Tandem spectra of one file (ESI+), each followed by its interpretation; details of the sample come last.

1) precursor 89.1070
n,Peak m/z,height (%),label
1,72.0807,100,C4H10N+ (NH3 lost)
2,77.9987,17,
3,82.9965,8,
4,87.0040,13,
ID: C4H13N2+; most likely C4H12N2 as [M+H]+. No structure assigned. Class: Organonitrogen compounds. tR 4.5 min.
Chance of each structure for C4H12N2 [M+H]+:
N-Ethylethylenediamine, CCNCCN: 0.10
Putrescine, NCCCCN: 0.10
other: 0.80

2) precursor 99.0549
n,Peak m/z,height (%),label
1,53.0500,6,
2,56.0496,9,C3H6N+ (HNCO lost)
3,60.0114,7,
4,64.9813,6,
5,71.0490,16,
6,72.0443,100,C3H6NO+ (HCN lost)
7,73.8819,6,
8,81.0446,39,C4H5N2+ (H2O lost)
9,81.0698,10,
10,82.0285,7,C4H4NO+ (NH3 lost)
11,87.9699,8,
12,96.0599,6,
13,96.0898,6,
ID: C4H7N2O+; most likely C4H6N2O as [M+H]+. No structure assigned. tR 4.5 min.
Chance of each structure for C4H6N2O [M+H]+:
1H-imidazol-5-ylmethanol, OCc1cnc[nH]1: 0.11
4,5-dihydropyrimidin-5-ol, OC1C=NC=NC1: 0.09
N-(cyanomethyl)acetamide, CC(=O)NCC#N: 0.03
other: 0.77

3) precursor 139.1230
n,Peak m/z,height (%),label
1,54.9385,4,
2,58.0899,4,
3,59.9200,5,
4,63.9371,4,
5,69.9172,4,
6,70.9816,5,
7,72.9335,4,
8,74.9669,4,
9,84.0805,4,C5H10N+ (C3H5N lost)
10,91.9555,7,
11,93.0698,9,C7H9+ (CH6N2 lost)
12,95.0855,7,C7H11+ (CH4N2 lost)
13,96.0808,12,C6H10N+ (C2H5N lost)
14,97.0760,55,C5H9N2+ (C3H6 lost)
15,98.0964,46,C6H12N+ (C2H3N lost)
16,100.9997,4,
17,105.9348,9,
18,111.0552,8,
19,111.0917,100,C6H11N2+ (C2H4 lost)
20,112.0592,5,
21,112.0864,5,
22,119.9741,9,
23,121.0284,39,
24,121.1011,37,
25,122.0239,8,
26,122.0965,30,C8H12N+ (NH3 lost)
27,123.9456,8,
28,124.0995,24,
29,128.9678,5,
30,139.1230,84,precursor
ID: The ion is C8H15N2+. tR 4.5 min.

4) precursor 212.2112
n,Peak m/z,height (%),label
1,96.0807,10,C6H10N+ (C6H16N2 lost)
2,126.1277,37,C8H16N+ (C4H10N2 lost)
3,167.1542,100,C10H19N2+ (C2H7N lost)
4,212.2122,16,precursor
ID: C12H26N3+; most likely C12H25N3 as [M+H]+. No structure assigned. tR 5.2 min.

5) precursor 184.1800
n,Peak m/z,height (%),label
1,96.0807,23,C6H10N+ (C4H12N2 lost)
2,98.0964,29,C6H12N+ (C4H10N2 lost)
3,105.0334,6,
4,106.0369,6,
5,126.1278,17,C8H16N+ (C2H6N2 lost)
6,139.1231,100,C8H15N2+ (C2H7N lost)
7,140.1072,3,
8,156.0345,2,
9,165.9016,3,
10,166.1226,2,
11,167.1543,36,C10H19N2+ (NH3 lost)
ID: The ion is C10H22N3+. tR 5.2 min.

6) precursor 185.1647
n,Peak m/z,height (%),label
1,72.0807,4,C4H10N+ (C6H11NO lost)
2,114.1107,2,
3,124.1121,3,
4,126.1274,3,
5,128.1070,21,C7H14NO+ (C3H7N lost)
6,139.1230,4,C8H15N2+ (C2H6O lost)
7,140.1069,6,C8H14NO+ (C2H7N lost)
8,140.1265,6,
9,140.9961,2,
10,141.1386,41,C8H17N2+ (C2H4O lost)
11,142.1227,100,C8H16NO+ (C2H5N lost)
12,157.0971,4,
13,158.9976,3,
14,166.9332,47,
15,167.1544,7,C10H19N2+ (H2O lost)
16,167.9171,6,
17,168.1382,49,C10H18NO+ (NH3 lost)
ID: The ion is C10H21N2O+. tR 5.4 min.

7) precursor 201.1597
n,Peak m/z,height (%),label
1,70.0651,3,
2,96.0806,2,
3,97.0760,9,C5H9N2+ (C5H12O2 lost)
4,100.0756,3,
5,113.1073,43,C6H13N2+ (C4H8O2 lost)
6,114.0913,4,
7,115.1230,61,C6H15N2+ (C4H6O2 lost)
8,116.1070,7,C6H14NO+ (C4H7NO lost)
9,119.9744,2,
10,128.1434,2,
11,139.1230,12,C8H15N2+ (C2H6O2 lost)
12,157.1336,71,C8H17N2O+ (C2H4O lost)
13,157.9899,2,
14,158.1176,100,C8H16NO2+ (C2H5N lost)
15,165.1387,2,
16,183.1492,33,C10H19N2O+ (H2O lost)
17,184.0965,3,
18,184.1331,30,C10H18NO2+ (NH3 lost)
ID: C10H21N2O2+; most likely C10H20N2O2 as [M+H]+. No structure assigned. tR 5.6 min.

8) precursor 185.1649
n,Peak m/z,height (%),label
1,114.1106,2,
2,124.1121,2,
3,128.1070,13,C7H14NO+ (C3H7N lost)
4,140.1261,3,
5,141.1387,100,C8H17N2+ (C2H4O lost)
6,142.1227,53,C8H16NO+ (C2H5N lost)
7,168.1383,23,C10H18NO+ (NH3 lost)
ID: The ion is C10H21N2O+. tR 5.9 min.

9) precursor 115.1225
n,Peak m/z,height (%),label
1,72.0807,92,C4H10N+ (C2H5N lost)
2,73.0841,15,
3,78.0475,5,
4,94.9899,5,
5,98.0963,100,C6H12N+ (NH3 lost)
6,100.8552,6,
7,111.9813,5,
ID: The ion is C6H15N2+. tR 8.7 min.

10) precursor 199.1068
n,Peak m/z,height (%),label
1,86.0600,35,C4H8NO+ (C5H7NO2 lost)
2,112.0756,58,C6H10NO+ (C3H5NO2 lost)
3,114.0549,5,C5H8NO2+ (C4H7NO lost)
4,120.0808,4,
5,122.0964,3,
6,138.0913,4,C8H12NO+ (CH3NO2 lost)
7,139.0866,2,
8,155.1179,100,C8H15N2O+ (CO2 lost)
9,155.1384,2,
10,157.0971,25,C7H13N2O2+ (C2H2O lost)
11,181.0971,19,C9H13N2O2+ (H2O lost)
ID: Formula only (level 4): C9H14N2O3, [M+H]+. tR 9.2 min.

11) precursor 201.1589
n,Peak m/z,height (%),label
1,97.0760,9,C5H9N2+ (C5H12O2 lost)
2,99.0554,2,
3,113.1073,37,C6H13N2+ (C4H8O2 lost)
4,114.0913,6,C6H12NO+ (C4H9NO lost)
5,139.1230,15,C8H15N2+ (C2H6O2 lost)
6,157.1337,100,C8H17N2O+ (C2H4O lost)
7,158.1176,59,C8H16NO2+ (C2H5N lost)
8,183.1135,2,
9,183.1492,25,C10H19N2O+ (H2O lost)
10,184.0969,5,
11,184.1332,29,C10H18NO2+ (NH3 lost)
ID: The ion is C10H21N2O2+. tR 9.6 min.

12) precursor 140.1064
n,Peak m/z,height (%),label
1,59.0686,2,
2,69.0699,6,C5H9+ (C3H5NO lost)
3,72.0808,2,
4,74.0667,2,
5,82.0650,6,C5H8N+ (C3H6O lost)
6,94.0648,3,
7,95.0491,24,C6H7O+ (C2H7N lost)
8,95.0856,7,C7H11+ (CH3NO lost)
9,96.0807,21,C6H10N+ (C2H4O lost)
10,97.0647,100,C6H9O+ (C2H5N lost)
11,98.0599,11,C5H8NO+ (C3H6 lost)
12,98.0714,5,
13,98.0965,11,C6H12N+ (C2H2O lost)
14,98.9611,5,
15,99.0554,8,
16,107.0069,2,
17,112.0393,4,
18,112.0508,4,
19,112.0757,39,C6H10NO+ (C2H4 lost)
20,112.1121,29,C7H14N+ (CO lost)
21,113.0710,3,
22,122.0234,3,
23,122.0713,14,
24,122.0964,49,C8H12N+ (H2O lost)
25,123.0803,4,C8H11O+ (NH3 lost)
26,124.0995,3,
27,129.9458,3,
28,140.1070,41,precursor
ID: The ion is C8H14NO+. tR 9.9 min.

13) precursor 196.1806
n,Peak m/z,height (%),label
1,72.0808,5,C4H10N+ (C7H12N2 lost)
2,100.1122,14,C6H14N+ (C5H8N2 lost)
3,125.1074,10,C7H13N2+ (C4H9N lost)
4,151.1231,13,C9H15N2+ (C2H7N lost)
5,169.1701,100,C10H21N2+ (HCN lost)
6,169.9329,9,
7,179.9286,5,
8,183.9122,3,
ID: C11H22N3+; most likely C11H21N3 as [M+H]+. No structure assigned. tR 11.4 min.

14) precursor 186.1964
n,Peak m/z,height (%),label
1,58.0646,3,
2,72.0808,3,
3,86.0839,2,
4,98.0965,7,C6H12N+ (C4H12N2 lost)
5,100.1121,10,C6H14N+ (C4H10N2 lost)
6,114.9477,2,
7,115.1230,100,C6H15N2+ (C4H9N lost)
8,115.9555,3,
9,118.9426,4,
10,123.9607,3,
11,129.9713,7,
12,132.9583,11,
13,141.1023,4,
14,141.1387,55,C8H17N2+ (C2H7N lost)
15,141.9713,10,
16,142.1419,3,
17,142.9427,13,
18,143.1543,7,C8H19N2+ (C2H5N lost)
19,157.9664,3,
20,159.9818,7,
21,160.9534,7,
22,167.9175,4,
23,167.9333,2,
24,168.1384,19,
25,169.1701,78,C10H21N2+ (NH3 lost)
26,169.9775,5,
ID: C10H24N3+; most likely C10H23N3 as [M+H]+. No structure assigned. tR 11.6 min.

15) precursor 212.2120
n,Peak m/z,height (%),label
1,96.0808,8,C6H10N+ (C6H16N2 lost)
2,126.1278,33,C8H16N+ (C4H10N2 lost)
3,166.1465,3,
4,167.1543,100,C10H19N2+ (C2H7N lost)
5,212.2123,50,precursor
ID: C12H26N3+; most likely C12H25N3 as [M+H]+. No structure assigned. tR 11.7 min.

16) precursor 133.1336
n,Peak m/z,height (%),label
1,58.0646,7,C3H8N+ (C3H9NO lost)
2,65.0392,3,
3,69.9195,2,
4,72.0808,4,
5,77.0053,4,
6,88.0757,8,C4H10NO+ (C2H7N lost)
7,88.9760,3,
8,89.0791,11,
9,89.9152,3,
10,91.0542,4,
11,105.0699,21,
12,110.0482,2,
13,114.9478,10,
14,115.0503,6,
15,116.0707,58,
16,116.1071,100,C6H14NO+ (NH3 lost)
ID: C6H17N2O+; most likely C6H16N2O as [M+H]+. No structure assigned. tR 11.8 min.

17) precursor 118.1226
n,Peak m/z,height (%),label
1,58.0651,18,C3H8N+ (C3H8O lost)
2,72.0808,2,
3,88.0757,3,
4,100.0757,7,
5,100.1121,100,C6H14N+ (H2O lost)
6,101.1154,22,
ID: C6H16NO+; most likely C6H15NO as [M+H]+. No structure assigned. tR 12.3 min.

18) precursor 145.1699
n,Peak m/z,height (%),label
1,72.0808,11,C4H10N+ (C4H11N lost)
2,100.1121,100,C6H14N+ (C2H7N lost)
3,128.1435,8,C8H18N+ (NH3 lost)
4,145.1701,13,precursor
ID: C8H21N2+; most likely C8H20N2 as [M+H]+. No structure assigned. Class: Organonitrogen compounds. tR 12.4 min.

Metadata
Source given for the study: environmental samples
Acquired on: LTQ Orbitrap Velos Pro
Preparation in this study: Filtered stream water, nano-HPLC on in-house C18 column (ACN/water/formic acid gradient), LTQ Orbitrap Velos Pro, positive ESI, data-dependent top 5 CID MS2.
Material: stream water
Health: hydraulic fracturing unimpacted
Microcosm type: abiotic
Treatment: DBNPA biocide
Setting: West Elk stream
Time: day 28
Project: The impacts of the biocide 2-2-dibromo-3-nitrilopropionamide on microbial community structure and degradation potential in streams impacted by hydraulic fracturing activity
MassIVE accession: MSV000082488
